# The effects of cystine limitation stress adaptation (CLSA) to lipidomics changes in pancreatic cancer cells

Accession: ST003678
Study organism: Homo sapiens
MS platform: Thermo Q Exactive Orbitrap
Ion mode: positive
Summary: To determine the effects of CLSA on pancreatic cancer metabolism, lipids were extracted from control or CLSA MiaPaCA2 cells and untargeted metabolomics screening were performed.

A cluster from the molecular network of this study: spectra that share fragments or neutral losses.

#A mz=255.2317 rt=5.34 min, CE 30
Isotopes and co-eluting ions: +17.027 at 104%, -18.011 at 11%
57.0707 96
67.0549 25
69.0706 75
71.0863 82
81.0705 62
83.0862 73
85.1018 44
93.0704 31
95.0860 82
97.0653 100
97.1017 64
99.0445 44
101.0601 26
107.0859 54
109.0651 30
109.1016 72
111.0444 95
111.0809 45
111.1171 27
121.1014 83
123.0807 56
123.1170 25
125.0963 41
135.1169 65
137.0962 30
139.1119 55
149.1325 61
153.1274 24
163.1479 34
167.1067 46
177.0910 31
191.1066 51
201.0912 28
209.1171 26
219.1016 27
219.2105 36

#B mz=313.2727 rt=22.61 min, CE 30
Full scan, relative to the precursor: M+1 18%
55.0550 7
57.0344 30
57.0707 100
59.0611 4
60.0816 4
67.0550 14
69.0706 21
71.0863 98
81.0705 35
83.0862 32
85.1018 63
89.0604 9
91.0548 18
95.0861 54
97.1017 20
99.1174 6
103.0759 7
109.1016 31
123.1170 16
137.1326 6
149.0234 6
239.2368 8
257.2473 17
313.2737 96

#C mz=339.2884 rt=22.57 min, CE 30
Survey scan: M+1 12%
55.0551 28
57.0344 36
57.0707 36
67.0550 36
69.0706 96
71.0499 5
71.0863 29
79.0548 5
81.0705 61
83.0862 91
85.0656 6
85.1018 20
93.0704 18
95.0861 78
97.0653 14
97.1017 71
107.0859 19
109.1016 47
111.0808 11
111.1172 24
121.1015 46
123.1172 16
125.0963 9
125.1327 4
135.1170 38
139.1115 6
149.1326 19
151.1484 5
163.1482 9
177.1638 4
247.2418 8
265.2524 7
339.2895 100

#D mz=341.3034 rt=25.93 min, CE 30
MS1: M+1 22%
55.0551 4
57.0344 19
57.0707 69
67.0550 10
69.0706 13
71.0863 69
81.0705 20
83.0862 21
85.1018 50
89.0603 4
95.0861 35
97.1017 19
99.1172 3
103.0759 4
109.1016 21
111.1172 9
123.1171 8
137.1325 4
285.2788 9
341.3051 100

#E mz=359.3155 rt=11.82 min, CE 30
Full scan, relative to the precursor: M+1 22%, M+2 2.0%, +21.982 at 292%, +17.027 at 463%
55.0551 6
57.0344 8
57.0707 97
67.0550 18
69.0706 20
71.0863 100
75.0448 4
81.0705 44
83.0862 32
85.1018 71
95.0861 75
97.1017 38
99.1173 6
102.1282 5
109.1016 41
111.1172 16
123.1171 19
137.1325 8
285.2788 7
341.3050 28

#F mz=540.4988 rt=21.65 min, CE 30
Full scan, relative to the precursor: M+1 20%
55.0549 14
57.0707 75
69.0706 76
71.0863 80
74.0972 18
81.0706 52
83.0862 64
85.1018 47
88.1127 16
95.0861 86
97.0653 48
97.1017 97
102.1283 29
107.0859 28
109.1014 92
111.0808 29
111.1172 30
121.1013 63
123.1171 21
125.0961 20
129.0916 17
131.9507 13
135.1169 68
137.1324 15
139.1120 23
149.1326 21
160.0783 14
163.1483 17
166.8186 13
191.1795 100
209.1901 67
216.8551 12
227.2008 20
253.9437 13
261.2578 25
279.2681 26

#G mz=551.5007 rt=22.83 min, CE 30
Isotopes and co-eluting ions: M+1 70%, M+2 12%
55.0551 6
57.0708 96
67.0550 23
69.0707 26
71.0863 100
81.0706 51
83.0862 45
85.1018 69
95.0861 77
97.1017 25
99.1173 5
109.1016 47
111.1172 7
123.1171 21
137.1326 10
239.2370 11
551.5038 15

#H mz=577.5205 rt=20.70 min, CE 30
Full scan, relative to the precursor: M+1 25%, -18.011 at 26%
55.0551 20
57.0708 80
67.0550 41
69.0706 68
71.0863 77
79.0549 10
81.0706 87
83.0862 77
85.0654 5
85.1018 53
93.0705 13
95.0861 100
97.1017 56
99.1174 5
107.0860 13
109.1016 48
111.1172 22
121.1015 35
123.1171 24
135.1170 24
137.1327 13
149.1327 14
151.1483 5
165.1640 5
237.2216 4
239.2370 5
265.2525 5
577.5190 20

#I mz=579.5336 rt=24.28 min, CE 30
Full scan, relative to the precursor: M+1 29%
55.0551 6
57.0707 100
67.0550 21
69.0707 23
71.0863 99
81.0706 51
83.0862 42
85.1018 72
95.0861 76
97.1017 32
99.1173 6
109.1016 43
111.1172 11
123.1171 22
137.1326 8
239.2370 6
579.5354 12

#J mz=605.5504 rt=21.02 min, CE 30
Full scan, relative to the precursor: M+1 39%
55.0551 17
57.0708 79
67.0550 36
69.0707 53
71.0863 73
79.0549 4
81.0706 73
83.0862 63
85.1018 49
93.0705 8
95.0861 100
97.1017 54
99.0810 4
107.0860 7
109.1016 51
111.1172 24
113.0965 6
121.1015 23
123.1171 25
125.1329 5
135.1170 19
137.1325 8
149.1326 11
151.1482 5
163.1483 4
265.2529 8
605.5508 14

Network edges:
J = H +C2H4 (28.0298)
J = I +C2H2 (26.0168)
J = C +C18H34O (266.2619)
I = G +C2H4 (28.0329)
I = E +C16H28 (220.2181)
I = D +C16H30O (238.2301)
I = B +C18H34O (266.2609)
C = A +C5H8O (84.0567)
F = C +C12H27NO (201.2103)

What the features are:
J: C39H73O4+; most likely C39H74O5 as [M+H-H2O]+. No structure assigned. Class: Glycerolipids.
H: Composition C37H69O4+; not identified further. Class: Glycerolipids.
I: Composition C37H71O4+; not identified further. Class: Glycerolipids.
C: Composition C21H39O3+; not identified further. Class: Glycerolipids.
G: Composition C35H67O4+; not identified further. Class: Glycerolipids.
E: MG 18:0, C21H42O4, [M+H]+ (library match). Compound class: monoacylglycerol.
D: Composition C21H41O3+; not identified further. Class: Glycerolipids.
B: Composition C19H37O3+; not identified further. Class: Glycerolipids. May be an in-source fragment.
A: Composition C16H31O2+; not identified further.
F: Ion formula probably C33H66NO4+.
